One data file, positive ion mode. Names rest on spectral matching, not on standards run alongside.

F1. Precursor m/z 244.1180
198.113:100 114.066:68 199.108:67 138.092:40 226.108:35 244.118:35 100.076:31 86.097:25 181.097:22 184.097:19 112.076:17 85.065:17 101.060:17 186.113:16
Likely formula C11H17NO5 ([M+H]+, ion C11H18NO5+). Estimated probability 0.91. Retention time: 1.2 min.
Chance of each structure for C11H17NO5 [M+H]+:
CC(C)C(NC(=O)CC=CCC(=O)O)C(=O)O (in silico): 0.14
something else: 0.86
Fragment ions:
m/z 85.065 C5H9O+
m/z 86.097 C5H12N+
m/z 100.076 C5H10NO+
m/z 101.060 C5H9O2+
m/z 112.076 C6H10NO+
m/z 138.092 C8H12NO+
m/z 184.097 C9H14NO3+ (loss of C2H4O2)
m/z 186.113 C9H16NO3+ (loss of C2H2O2)
m/z 198.113 C10H16NO3+ (loss of CH2O2)
m/z 226.108 C11H16NO4+ (loss of H2O)
m/z 244.118 precursor

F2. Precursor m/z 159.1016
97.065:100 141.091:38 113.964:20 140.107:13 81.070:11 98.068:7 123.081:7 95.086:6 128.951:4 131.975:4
Likely formula C8H14O3 ([M+H]+, ion C8H15O3+). Estimated probability 0.95. Retention time: 1.1 min.
Fragment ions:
m/z 81.070 C6H9+ (loss of C2H6O3)
m/z 95.086 C7H11+ (loss of CH2O2 + H2O)
m/z 97.065 C6H9O+ (loss of C2H6O2)
m/z 123.081 C8H11O+ (loss of 2 H2O)
m/z 141.091 C8H13O2+ (loss of H2O)

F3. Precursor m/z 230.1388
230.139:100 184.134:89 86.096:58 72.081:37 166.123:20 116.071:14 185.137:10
Ion formula C11H20NO4+; adduct and structure open. Estimated probability 1.00. Retention time: 1.0 min.
Fragment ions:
m/z 72.081 C4H10N+
m/z 86.096 C5H12N+
m/z 116.071 C5H10NO2+
m/z 166.123 C10H16NO+ (loss of CH2O2 + H2O)
m/z 184.134 C10H18NO2+ (loss of CH2O2)
m/z 230.139 precursor

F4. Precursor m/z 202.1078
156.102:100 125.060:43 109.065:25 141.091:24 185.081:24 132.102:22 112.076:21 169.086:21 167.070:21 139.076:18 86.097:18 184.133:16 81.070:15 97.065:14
Ion formula C9H16NO4+; adduct and structure open. Estimated probability 0.93. Retention time: 0.9 min.
Fragment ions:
m/z 81.070 C6H9+
m/z 86.097 C5H12N+
m/z 97.065 C6H9O+
m/z 109.065 C7H9O+ (loss of C2H7NO3)
m/z 112.076 C6H10NO+ (loss of C3H6O3)
m/z 125.060 C7H9O2+ (loss of C2H7NO2)
m/z 132.102 C6H14NO2+ (loss of C3H2O2)
m/z 139.076 C8H11O2+ (loss of CH5NO2)
m/z 141.091 C8H13O2+ (loss of CH3NO2)
m/z 156.102 C8H14NO2+ (loss of CH2O2)
m/z 167.070 C9H11O3+ (loss of H2O + NH3)
m/z 185.081 C9H13O4+ (loss of NH3)

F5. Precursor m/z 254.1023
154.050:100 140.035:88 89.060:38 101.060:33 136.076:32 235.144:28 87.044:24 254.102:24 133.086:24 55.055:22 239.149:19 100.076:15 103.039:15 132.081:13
Likely formula C12H15NO5 ([M+H]+, ion C12H16NO5+). Estimated probability 0.96. Retention time: 1.1 min.
Fragment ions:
m/z 55.055 C4H7+
m/z 87.044 C4H7O2+
m/z 89.060 C4H9O2+
m/z 100.076 C5H10NO+
m/z 101.060 C5H9O2+
m/z 103.039 C4H7O3+
m/z 132.081 C9H10N+
m/z 133.086 C6H13O3+
m/z 136.076 C8H10NO+
m/z 140.035 C6H6NO3+
m/z 154.050 C7H8NO3+
m/z 254.102 precursor

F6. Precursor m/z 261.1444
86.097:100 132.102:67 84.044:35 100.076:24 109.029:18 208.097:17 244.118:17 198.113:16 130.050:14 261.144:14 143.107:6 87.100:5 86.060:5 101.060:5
C11H20N2O5, [M+H]+: gamma-Glutamylleucine or an isomer (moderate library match). CC(C)CC(NC(=O)CCC(N)C(=O)O)C(=O)O. Retention time: 1.2 min.
Fragment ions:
m/z 84.044 C4H6NO+
m/z 86.060 C4H8NO+
m/z 86.097 C5H12N+
m/z 130.050 C5H8NO3+
m/z 132.102 C6H14NO2+
m/z 198.113 C10H16NO3+ (loss of CH5NO2)
m/z 244.118 C11H18NO5+ (loss of NH3)
m/z 261.144 precursor

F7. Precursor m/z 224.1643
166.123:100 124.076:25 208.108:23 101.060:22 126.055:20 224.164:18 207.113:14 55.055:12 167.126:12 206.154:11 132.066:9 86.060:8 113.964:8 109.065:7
Likely formula C13H21NO2 ([M+H]+, ion C13H22NO2+). Estimated probability 0.96. Retention time: 1.1 min.
Fragment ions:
m/z 55.055 C4H7+
m/z 86.060 C4H8NO+
m/z 101.060 C5H9O2+
m/z 109.065 C7H9O+
m/z 124.076 C7H10NO+
m/z 126.055 C6H8NO2+ (loss of C7H14)
m/z 166.123 C10H16NO+ (loss of C3H6O)
m/z 206.154 C13H20NO+ (loss of H2O)
m/z 224.164 precursor

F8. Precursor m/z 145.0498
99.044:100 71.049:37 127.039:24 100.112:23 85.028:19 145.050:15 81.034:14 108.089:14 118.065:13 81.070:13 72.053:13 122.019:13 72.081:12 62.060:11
Ion formula C6H9O4+; adduct and structure open. Estimated probability 1.00. Retention time: 1.1 min.
Fragment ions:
m/z 71.049 C4H7O+ (loss of C2H2O3)
m/z 81.034 C5H5O+ (loss of CH2O2 + H2O)
m/z 85.028 C4H5O2+ (loss of C2H4O2)
m/z 99.044 C5H7O2+ (loss of CH2O2)
m/z 127.039 C6H7O3+ (loss of H2O)
m/z 145.050 precursor

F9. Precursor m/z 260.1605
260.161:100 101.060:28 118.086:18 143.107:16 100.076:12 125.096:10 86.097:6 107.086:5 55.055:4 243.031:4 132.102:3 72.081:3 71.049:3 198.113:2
Likely formula C11H21N3O4 ([M+H]+, ion C11H22N3O4+). Estimated probability 0.77. Retention time: 0.9 min.
Fragment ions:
m/z 55.055 C4H7+
m/z 71.049 C4H7O+
m/z 72.081 C4H10N+
m/z 86.097 C5H12N+
m/z 100.076 C5H10NO+
m/z 101.060 C5H9O2+
m/z 107.086 C8H11+
m/z 118.086 C5H12NO2+
m/z 125.096 C8H13O+
m/z 132.102 C6H14NO2+
m/z 143.107 C8H15O2+
m/z 198.113 C10H16NO3+ (loss of CH6N2O)
m/z 260.161 precursor

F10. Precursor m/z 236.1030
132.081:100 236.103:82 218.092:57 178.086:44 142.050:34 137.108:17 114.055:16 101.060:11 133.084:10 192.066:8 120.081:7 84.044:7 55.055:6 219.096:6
Ion formula C11H14N3O3+; adduct and structure open. Estimated probability 0.93. Retention time: 1.1 min.
Fragment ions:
m/z 55.055 C4H7+
m/z 84.044 C4H6NO+
m/z 101.060 C5H9O2+
m/z 114.055 C5H8NO2+
m/z 120.081 C8H10N+
m/z 132.081 C9H10N+
m/z 137.108 C8H13N2+ (loss of C3HNO3)
m/z 142.050 C6H8NO3+ (loss of C5H6N2)
m/z 178.086 C10H12NO2+ (loss of CH2N2O)
m/z 192.066 C10H10NO3+ (loss of CH4N2)
m/z 218.092 C11H12N3O2+ (loss of H2O)
m/z 236.103 precursor

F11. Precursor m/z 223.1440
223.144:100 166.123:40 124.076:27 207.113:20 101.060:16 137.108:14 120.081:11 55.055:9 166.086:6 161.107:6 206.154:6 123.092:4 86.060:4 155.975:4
Ion formula C12H19N2O2+; adduct and structure open. Estimated probability 0.96. Retention time: 1.1 min.
Fragment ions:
m/z 55.055 C4H7+
m/z 86.060 C4H8NO+
m/z 101.060 C5H9O2+
m/z 120.081 C8H10N+
m/z 123.092 C7H11N2+
m/z 124.076 C7H10NO+ (loss of C5H9NO)
m/z 137.108 C8H13N2+ (loss of C4H6O2)
m/z 161.107 C10H13N2+ (loss of C2H6O2)
m/z 166.086 C9H12NO2+ (loss of C3H7N)
m/z 166.123 C10H16NO+ (loss of C2H3NO)
m/z 207.113 C11H15N2O2+ (loss of CH4)
m/z 223.144 precursor

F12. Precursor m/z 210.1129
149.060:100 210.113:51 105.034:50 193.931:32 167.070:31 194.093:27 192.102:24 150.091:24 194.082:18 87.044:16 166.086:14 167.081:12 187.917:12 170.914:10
Ion formula C11H16NO3+; adduct and structure open. Estimated probability 0.93. Retention time: 0.9 min.
Fragment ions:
m/z 87.044 C4H7O2+
m/z 105.034 C7H5O+
m/z 149.060 C9H9O2+ (loss of C2H7NO)
m/z 150.091 C9H12NO+ (loss of C2H4O2)
m/z 166.086 C9H12NO2+ (loss of C2H4O)
m/z 167.070 C9H11O3+ (loss of C2H5N)
m/z 192.102 C11H14NO2+ (loss of H2O)
m/z 194.082 C10H12NO3+ (loss of CH4)
m/z 210.113 precursor

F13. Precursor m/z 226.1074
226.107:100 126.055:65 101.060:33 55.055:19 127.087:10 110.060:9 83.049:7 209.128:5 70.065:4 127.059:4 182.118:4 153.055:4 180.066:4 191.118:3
Likely formula C11H15NO4 ([M+H]+, ion C11H16NO4+). Estimated probability 0.90. Retention time: 0.9 min.
Chance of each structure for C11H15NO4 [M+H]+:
5-(3-hydroxy-2-methyl-4-oxo-1-pyridinyl)pentanoic acid, Cc1c(O)c(=O)ccn1CCCCC(=O)O: 0.17
Cc1cc(O)cc(=O)n1CCCCC(=O)O (in silico): 0.06
something else: 0.77
Fragment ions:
m/z 55.055 C4H7+
m/z 70.065 C4H8N+
m/z 83.049 C5H7O+
m/z 101.060 C5H9O2+
m/z 110.060 C6H8NO+
m/z 126.055 C6H8NO2+
m/z 153.055 C8H9O3+ (loss of C3H7NO)
m/z 180.066 C9H10NO3+ (loss of C2H6O)
m/z 182.118 C10H16NO2+ (loss of CO2)
m/z 226.107 precursor

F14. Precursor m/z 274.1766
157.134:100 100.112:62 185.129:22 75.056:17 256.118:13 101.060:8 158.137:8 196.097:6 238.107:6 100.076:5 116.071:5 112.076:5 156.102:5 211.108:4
Likely formula C12H23N3O4 ([M+H]+, ion C12H24N3O4+). Estimated probability 0.95. Retention time: 1.1 min.
Fragment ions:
m/z 75.056 C2H7N2O+
m/z 100.076 C5H10NO+
m/z 100.112 C6H14N+
m/z 101.060 C5H9O2+
m/z 112.076 C6H10NO+
m/z 116.071 C5H10NO2+
m/z 156.102 C8H14NO2+
m/z 157.134 C8H17N2O+
m/z 185.129 C9H17N2O2+ (loss of C3H7NO2)
m/z 196.097 C10H14NO3+ (loss of C2H10N2O)
m/z 211.108 C10H15N2O3+ (loss of C2H9NO)

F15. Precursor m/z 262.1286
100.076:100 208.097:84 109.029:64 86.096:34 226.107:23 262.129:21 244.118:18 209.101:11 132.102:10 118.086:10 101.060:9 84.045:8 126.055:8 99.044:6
Likely formula C11H19NO6 ([M+H]+, ion C11H20NO6+). Estimated probability 0.96. Retention time: 1.1 min.
Chance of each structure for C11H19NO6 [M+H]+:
CC(O)(CC(=O)O)CC(=O)NCCCCC(=O)O (in silico): 0.14
something else: 0.86
Fragment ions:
m/z 84.045 C4H6NO+
m/z 86.096 C5H12N+
m/z 99.044 C5H7O2+
m/z 100.076 C5H10NO+
m/z 101.060 C5H9O2+
m/z 109.029 C6H5O2+
m/z 118.086 C5H12NO2+
m/z 126.055 C6H8NO2+
m/z 132.102 C6H14NO2+
m/z 208.097 C11H14NO3+ (loss of 3 H2O)
m/z 226.107 C11H16NO4+ (loss of 2 H2O)
m/z 244.118 C11H18NO5+ (loss of H2O)
m/z 262.129 precursor

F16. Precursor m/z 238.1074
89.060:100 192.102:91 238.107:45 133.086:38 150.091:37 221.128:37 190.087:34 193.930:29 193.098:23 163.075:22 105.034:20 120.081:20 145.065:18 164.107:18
Likely formula C12H15NO4 ([M+H]+, ion C12H16NO4+). Estimated probability 0.91. Retention time: 1.2 min.
Fragment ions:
m/z 89.060 C4H9O2+
m/z 105.034 C7H5O+
m/z 120.081 C8H10N+
m/z 133.086 C6H13O3+
m/z 145.065 C10H9O+ (loss of C2H7NO3)
m/z 150.091 C9H12NO+ (loss of C3H4O3)
m/z 163.075 C10H11O2+ (loss of C2H5NO2)
m/z 164.107 C10H14NO+ (loss of C2H2O3)
m/z 190.087 C11H12NO2+ (loss of CH4O2)
m/z 192.102 C11H14NO2+ (loss of CH2O2)
m/z 238.107 precursor

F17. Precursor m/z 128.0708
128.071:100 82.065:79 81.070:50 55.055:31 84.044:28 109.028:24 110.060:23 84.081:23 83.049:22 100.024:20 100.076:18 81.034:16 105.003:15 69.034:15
Ion formula C6H10NO2+; adduct and structure open. Estimated probability 0.99. Retention time: 1.1 min.
Fragment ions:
m/z 55.055 C4H7+ (loss of C2H3NO2)
m/z 69.034 C4H5O+ (loss of C2H5NO)
m/z 81.034 C5H5O+ (loss of CH5NO)
m/z 82.065 C5H8N+ (loss of CH2O2)
m/z 83.049 C5H7O+ (loss of CH3NO)
m/z 84.044 C4H6NO+ (loss of C2H4O)
m/z 84.081 C5H10N+ (loss of CO2)
m/z 100.076 C5H10NO+ (loss of CO)
m/z 110.060 C6H8NO+ (loss of H2O)
m/z 128.071 precursor

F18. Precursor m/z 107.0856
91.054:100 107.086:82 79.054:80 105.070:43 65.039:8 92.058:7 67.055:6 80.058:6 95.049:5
Ion formula C8H11+; adduct and structure open. Estimated probability 1.00. Retention time: 0.9 min.
Fragment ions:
m/z 65.039 C5H5+ (loss of C3H6)
m/z 67.055 C5H7+ (loss of C3H4)
m/z 79.054 C6H7+ (loss of C2H4)
m/z 91.054 C7H7+ (loss of CH4)
m/z 107.086 precursor

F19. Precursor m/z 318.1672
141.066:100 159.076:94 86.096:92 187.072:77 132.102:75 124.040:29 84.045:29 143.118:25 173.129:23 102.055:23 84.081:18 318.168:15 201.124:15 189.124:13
Likely formula C13H23N3O6 ([M+H]+, ion C13H24N3O6+). Estimated probability 0.98. Retention time: 0.9 min.
Fragment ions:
m/z 84.045 C4H6NO+
m/z 84.081 C5H10N+
m/z 86.096 C5H12N+
m/z 102.055 C4H8NO2+
m/z 124.040 C6H6NO2+
m/z 132.102 C6H14NO2+
m/z 141.066 C6H9N2O2+
m/z 143.118 C7H15N2O+
m/z 159.076 C6H11N2O3+
m/z 173.129 C8H17N2O2+
m/z 187.072 C7H11N2O4+
m/z 189.124 C8H17N2O3+
m/z 201.124 C9H17N2O3+
m/z 318.168 precursor

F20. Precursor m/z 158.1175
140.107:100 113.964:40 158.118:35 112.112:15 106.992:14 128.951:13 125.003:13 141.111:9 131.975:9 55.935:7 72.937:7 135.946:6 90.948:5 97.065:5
Ion formula C8H16NO2+; adduct and structure open. Estimated probability 1.00. Retention time: 1.0 min.
Fragment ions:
m/z 97.065 C6H9O+ (loss of C2H7NO)
m/z 112.112 C7H14N+ (loss of CH2O2)
m/z 140.107 C8H14NO+ (loss of H2O)
m/z 158.118 precursor

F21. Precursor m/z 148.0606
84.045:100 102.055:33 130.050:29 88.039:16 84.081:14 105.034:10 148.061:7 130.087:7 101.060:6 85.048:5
C5H9NO4, [M+H]+: glutamic acid or an isomer (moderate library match). NC(CCC(=O)O)C(=O)O. Retention time: 0.8 min.
Fragment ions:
m/z 84.045 C4H6NO+ (loss of CH2O2 + H2O)
m/z 102.055 C4H8NO2+ (loss of CH2O2)
m/z 130.050 C5H8NO3+ (loss of H2O)
m/z 148.061 precursor

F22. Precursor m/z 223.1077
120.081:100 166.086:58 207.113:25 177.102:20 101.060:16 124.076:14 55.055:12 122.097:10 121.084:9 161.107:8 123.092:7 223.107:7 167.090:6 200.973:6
C11H14N2O3, [M+H]+: Glycyl-L-phenylalanine or an isomer (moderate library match). NCC(=O)NC(Cc1ccccc1)C(=O)O. Retention time: 1.0 min.
Fragment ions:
m/z 55.055 C4H7+
m/z 101.060 C5H9O2+
m/z 120.081 C8H10N+
m/z 122.097 C8H12N+
m/z 166.086 C9H12NO2+ (loss of C2H3NO)
m/z 177.102 C10H13N2O+ (loss of CH2O2)
m/z 223.107 precursor

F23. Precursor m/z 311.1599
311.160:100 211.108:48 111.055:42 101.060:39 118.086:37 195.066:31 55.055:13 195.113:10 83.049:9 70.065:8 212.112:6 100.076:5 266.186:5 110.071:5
Formula only (level 4): C15H22N2O5, [M+H]+. Retention time: 1.0 min.
Fragment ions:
m/z 55.055 C4H7+
m/z 70.065 C4H8N+
m/z 83.049 C5H7O+
m/z 100.076 C5H10NO+
m/z 101.060 C5H9O2+
m/z 111.055 C5H7N2O+
m/z 118.086 C5H12NO2+
m/z 195.066 C10H11O4+
m/z 195.113 C10H15N2O2+
m/z 211.108 C10H15N2O3+
m/z 311.160 precursor

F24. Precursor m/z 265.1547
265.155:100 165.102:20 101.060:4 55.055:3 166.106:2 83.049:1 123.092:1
Ion formula C14H21N2O3+; adduct and structure open. Estimated probability 0.99. Retention time: 0.9 min.
Fragment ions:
m/z 55.055 C4H7+
m/z 83.049 C5H7O+
m/z 101.060 C5H9O2+
m/z 123.092 C7H11N2+
m/z 165.102 C9H13N2O+
m/z 265.155 precursor

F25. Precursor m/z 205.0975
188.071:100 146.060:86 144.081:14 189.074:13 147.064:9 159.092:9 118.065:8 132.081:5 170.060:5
Level 2: Tryptophan | C11H12N2O2 | [M+H]+ | NC(Cc1c[nH]c2ccccc12)C(=O)O Alternative with the same formula: O=C(O)CNCc1c[nH]c2ccccc12. Retention time: 1.0 min.
Fragment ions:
m/z 118.065 C8H8N+ (loss of C3H5NO2)
m/z 132.081 C9H10N+ (loss of C2H3NO2)
m/z 144.081 C10H10N+ (loss of CH3NO2)
m/z 146.060 C9H8NO+ (loss of C2H5NO)
m/z 159.092 C10H11N2+ (loss of CH2O2)
m/z 170.060 C11H8NO+ (loss of H2O + NH3)
m/z 188.071 C11H10NO2+ (loss of NH3)

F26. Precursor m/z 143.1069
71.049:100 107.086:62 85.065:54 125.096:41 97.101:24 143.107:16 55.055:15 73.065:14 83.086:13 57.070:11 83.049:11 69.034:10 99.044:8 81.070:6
Ion formula C8H15O2+; adduct and structure open. Estimated probability 1.00. Retention time: 0.9 min.
Fragment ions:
m/z 55.055 C4H7+ (loss of C4H8O2)
m/z 57.070 C4H9+ (loss of C4H6O2)
m/z 69.034 C4H5O+ (loss of C4H10O)
m/z 71.049 C4H7O+ (loss of C4H8O)
m/z 73.065 C4H9O+ (loss of C4H6O)
m/z 81.070 C6H9+ (loss of C2H6O2)
m/z 83.049 C5H7O+ (loss of C3H8O)
m/z 83.086 C6H11+ (loss of C2H4O2)
m/z 85.065 C5H9O+ (loss of C3H6O)
m/z 97.101 C7H13+ (loss of CH2O2)
m/z 99.044 C5H7O2+ (loss of C3H8)
m/z 107.086 C8H11+ (loss of 2 H2O)
m/z 125.096 C8H13O+ (loss of H2O)
m/z 143.107 precursor

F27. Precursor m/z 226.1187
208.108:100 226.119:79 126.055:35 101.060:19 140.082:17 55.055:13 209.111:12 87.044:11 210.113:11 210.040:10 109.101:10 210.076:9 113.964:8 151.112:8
Likely formula C10H15N3O3 ([M+H]+, ion C10H16N3O3+). Estimated probability 0.92. Retention time: 1.2 min.
Fragment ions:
m/z 55.055 C4H7+
m/z 87.044 C4H7O2+
m/z 101.060 C5H9O2+
m/z 109.101 C8H13+
m/z 126.055 C6H8NO2+
m/z 140.082 C6H10N3O+ (loss of C4H6O2)
m/z 208.108 C10H14N3O2+ (loss of H2O)
m/z 226.119 precursor

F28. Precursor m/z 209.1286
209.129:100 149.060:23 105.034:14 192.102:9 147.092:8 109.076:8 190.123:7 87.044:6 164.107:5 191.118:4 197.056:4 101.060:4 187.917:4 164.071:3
Ion formula C11H17N2O2+; adduct and structure open. Estimated probability 0.98. Retention time: 1.2 min.
Fragment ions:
m/z 87.044 C4H7O2+
m/z 101.060 C5H9O2+
m/z 105.034 C7H5O+
m/z 109.076 C6H9N2+
m/z 147.092 C9H11N2+ (loss of C2H6O2)
m/z 149.060 C9H9O2+ (loss of C2H8N2)
m/z 164.071 C9H10NO2+ (loss of C2H7N)
m/z 164.107 C10H14NO+ (loss of CH3NO)
m/z 191.118 C11H15N2O+ (loss of H2O)
m/z 192.102 C11H14NO2+ (loss of NH3)
m/z 209.129 precursor

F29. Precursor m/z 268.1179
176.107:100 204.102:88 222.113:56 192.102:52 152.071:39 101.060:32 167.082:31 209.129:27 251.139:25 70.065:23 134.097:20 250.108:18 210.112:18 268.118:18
Ion formula C13H18NO5+; adduct and structure open. Estimated probability 0.99. Retention time: 1.2 min.
Fragment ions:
m/z 70.065 C4H8N+
m/z 101.060 C5H9O2+
m/z 134.097 C9H12N+
m/z 152.071 C8H10NO2+
m/z 176.107 C11H14NO+ (loss of C2H4O4)
m/z 192.102 C11H14NO2+ (loss of C2H4O3)
m/z 204.102 C12H14NO2+ (loss of CH2O2 + H2O)
m/z 210.112 C11H16NO3+ (loss of C2H2O2)
m/z 222.113 C12H16NO3+ (loss of CH2O2)
m/z 250.108 C13H16NO4+ (loss of H2O)
m/z 268.118 precursor

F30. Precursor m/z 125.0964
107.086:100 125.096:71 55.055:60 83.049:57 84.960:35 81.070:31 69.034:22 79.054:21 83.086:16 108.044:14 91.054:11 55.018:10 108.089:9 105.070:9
Ion formula probably C8H13O+. Estimated probability 0.89. Retention time: 0.9 min.
Fragment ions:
m/z 55.018 C3H3O+ (loss of C5H10)
m/z 55.055 C4H7+ (loss of C4H6O)
m/z 69.034 C4H5O+ (loss of C4H8)
m/z 79.054 C6H7+ (loss of C2H6O)
m/z 81.070 C6H9+ (loss of C2H4O)
m/z 83.049 C5H7O+ (loss of C3H6)
m/z 83.086 C6H11+ (loss of C2H2O)
m/z 91.054 C7H7+ (loss of CH6O)
m/z 107.086 C8H11+ (loss of H2O)
m/z 125.096 precursor

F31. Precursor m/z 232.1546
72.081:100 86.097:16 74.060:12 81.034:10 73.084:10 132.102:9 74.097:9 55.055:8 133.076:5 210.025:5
Ion formula C11H22NO4+; adduct and structure open. Estimated probability 1.00. Retention time: 1.2 min.
Fragment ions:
m/z 55.055 C4H7+
m/z 72.081 C4H10N+
m/z 74.060 C3H8NO+
m/z 74.097 C4H12N+
m/z 81.034 C5H5O+
m/z 86.097 C5H12N+
m/z 132.102 C6H14NO2+

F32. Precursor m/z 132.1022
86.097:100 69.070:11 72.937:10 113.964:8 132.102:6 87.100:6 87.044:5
Likely formula C6H13NO2 ([M+H]+, ion C6H14NO2+). Likely class: Carboxylic acids and derivatives. Estimated probability 0.98. Retention time: 0.9 min.
Chance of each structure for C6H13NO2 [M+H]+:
Leucine, CC(C)CC(N)C(=O)O: 0.22
Isoleucine, CCC(C)C(N)C(=O)O: 0.12
Norleucine, CCCCC(N)C(=O)O: 0.05
something else: 0.61
Fragment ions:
m/z 69.070 C5H9+ (loss of CH5NO2)
m/z 86.097 C5H12N+ (loss of CH2O2)
m/z 87.044 C4H7O2+ (loss of C2H7N)
m/z 132.102 precursor

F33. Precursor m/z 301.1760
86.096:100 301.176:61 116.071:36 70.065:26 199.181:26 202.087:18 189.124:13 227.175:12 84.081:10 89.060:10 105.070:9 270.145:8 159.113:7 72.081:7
Likely formula C14H24N2O5 ([M+H]+, ion C14H25N2O5+). Estimated probability 0.83. Retention time: 1.2 min.
Fragment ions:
m/z 70.065 C4H8N+
m/z 72.081 C4H10N+
m/z 84.081 C5H10N+
m/z 86.096 C5H12N+
m/z 89.060 C4H9O2+
m/z 105.070 C8H9+
m/z 116.071 C5H10NO2+
m/z 159.113 C7H15N2O2+
m/z 189.124 C8H17N2O3+
m/z 199.181 C11H23N2O+
m/z 202.087 C12H12NO2+ (loss of C2H13NO3)
m/z 227.175 C12H23N2O2+ (loss of C2H2O3)
m/z 301.176 precursor

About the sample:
Species: Homo sapiens
Instrument: Q Exactive
Study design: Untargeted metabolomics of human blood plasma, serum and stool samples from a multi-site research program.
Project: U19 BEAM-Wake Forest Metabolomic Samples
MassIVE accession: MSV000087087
